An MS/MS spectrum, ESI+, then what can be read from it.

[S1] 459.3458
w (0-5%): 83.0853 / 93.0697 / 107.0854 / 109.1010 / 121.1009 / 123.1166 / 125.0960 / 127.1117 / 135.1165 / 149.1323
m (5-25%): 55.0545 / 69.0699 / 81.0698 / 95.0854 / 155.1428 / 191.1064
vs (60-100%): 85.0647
The ion is C29H47O4+. Estimated probability 0.99. Observed at 454 s.
Peak formulas, by exact mass: 55.0545 C4H7+ | 69.0699 C5H9+ | 81.0698 C6H9+ | 85.0647 C5H9O+ | 95.0854 C7H11+ | 107.0854 C8H11+ | 155.1428 C10H19O+ | 191.1064 C12H15O2+

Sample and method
Sample origin: Alternaria
Acquired on: Q Exactive
Extract: ethyl acetate
Method: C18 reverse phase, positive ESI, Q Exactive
Time: 3 weeks
Material: fungal culture extract
Data set: Chemical and Genetic Fungal Diversity
MassIVE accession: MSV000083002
